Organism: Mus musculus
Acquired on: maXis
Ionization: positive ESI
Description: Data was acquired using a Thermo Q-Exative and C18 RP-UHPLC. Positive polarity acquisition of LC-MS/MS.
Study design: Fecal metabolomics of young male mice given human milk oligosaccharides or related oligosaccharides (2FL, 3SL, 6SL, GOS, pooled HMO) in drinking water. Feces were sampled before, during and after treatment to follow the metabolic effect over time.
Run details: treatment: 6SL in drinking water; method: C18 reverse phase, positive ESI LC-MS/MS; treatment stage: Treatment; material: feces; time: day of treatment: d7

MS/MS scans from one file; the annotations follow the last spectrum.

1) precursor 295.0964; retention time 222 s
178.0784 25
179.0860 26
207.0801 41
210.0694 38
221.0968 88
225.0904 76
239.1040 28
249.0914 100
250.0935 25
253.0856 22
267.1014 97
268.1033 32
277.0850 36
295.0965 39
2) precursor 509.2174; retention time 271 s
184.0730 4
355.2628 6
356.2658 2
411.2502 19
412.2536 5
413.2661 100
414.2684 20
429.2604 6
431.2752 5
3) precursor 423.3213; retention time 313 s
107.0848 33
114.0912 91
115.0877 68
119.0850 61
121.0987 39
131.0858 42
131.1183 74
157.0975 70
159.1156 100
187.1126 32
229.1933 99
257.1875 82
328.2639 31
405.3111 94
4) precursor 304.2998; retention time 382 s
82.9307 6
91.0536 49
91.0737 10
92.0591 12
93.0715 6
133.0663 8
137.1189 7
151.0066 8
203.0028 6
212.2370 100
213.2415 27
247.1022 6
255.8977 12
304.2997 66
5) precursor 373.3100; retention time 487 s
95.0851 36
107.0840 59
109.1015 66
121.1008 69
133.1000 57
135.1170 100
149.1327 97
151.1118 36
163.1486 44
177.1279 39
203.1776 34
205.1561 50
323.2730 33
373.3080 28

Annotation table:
1 (295.0964): Ion formula C18H15O4+; adduct and structure open. Estimated probability 1.00.
Assigned peaks: 178.0784: C14H10+•; 179.0860: C14H11+; 207.0801: C15H11O+ (C3H4O3 lost); 221.0968: C16H13O+ (C2H2O3 lost); 225.0904: C15H13O2+ (C3H2O2 lost); 249.0914: C17H13O2+ (CH2O2 lost); 253.0856: C16H13O3+ (C2H2O lost); 267.1014: C17H15O3+ (CO lost); 277.0850: C18H13O3+ (H2O lost); 295.0965: C18H15O4+ precursor
2 (509.2174): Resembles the [M+Na]+ spectrum of a known compound (CC(CCC(=O)O)C1CCC2C3C(O)CC4CC(OS(=O)(=O)O)CCC4(C)C3CC(O)C12C, m/z 511.2336); the precursor differs by -H2. Ion C24H38NaO8S+, neutral C24H38O8S. Reads as two fewer hydrogens (one more ring or double bond). The link is tentative.
Assigned peaks: 355.2628: C22H36NaO2+; 411.2502: C24H36NaO4+ (H2O4S lost); 413.2661: C24H38NaO4+ (O4S lost); 429.2604: C24H38NaO5+ (SO3 lost)
3 (423.3213): Ion formula probably C24H43N2O4+. Estimated probability 0.56.
Ranked candidates for C24H42N2O4 [M+H]+: CC(CCC(=O)NN)C1CCC2C3C(O)CC4CC(O)CCC4(C)C3CC(O)C12C 23%; CC(C)C(=O)C(CN)NC(=O)C(CC(=O)C1CCCC(C2CCCCC2)C1)C(C)O 12%; something else 65%
Assigned peaks: 107.0848: C8H11+; 114.0912: C6H12NO+; 119.0850: C9H11+; 131.0858: C10H11+; 131.1183: C6H15N2O+; 157.0975: C7H13N2O2+; 159.1156: C12H15+; 187.1126: C13H15O+; 229.1933: C17H25+; 257.1875: C13H25N2O3+; 328.2639: C22H34NO+ (C2H9NO3 lost); 405.3111: C24H41N2O3+ (H2O lost)
4 (304.2998): Ion formula C21H38N+; adduct and structure open. Likely class: Benzene and substituted derivatives.
Assigned peaks: 91.0536: C7H7+; 212.2370: C14H30N+ (C7H8 lost); 304.2997: C21H38N+ precursor
5 (373.3100): Ion formula C25H41O2+; adduct and structure open. Likely class: Steroids and steroid derivatives.
Ranked candidates: COC(=O)CCC(C)C1CCC2C3CCC4CC(O)CCC4(C)C3CCC12C as [M+H-H2O]+ 29%; COC(=O)CCC(C)C1CCC2C3CCC4CCCCC4(C)C3=CCC12C as [M+H]+ 25%; something else 46%
Assigned peaks: 95.0851: C7H11+; 109.1015: C8H13+; 121.1008: C9H13+; 133.1000: C10H13+; 135.1170: C10H15+; 149.1327: C11H17+; 151.1118: C10H15O+; 163.1486: C12H19+; 177.1279: C12H17O+; 203.1776: C15H23+; 323.2730: C24H35+ (CH6O2 lost); 373.3080: C25H41O2+ precursor
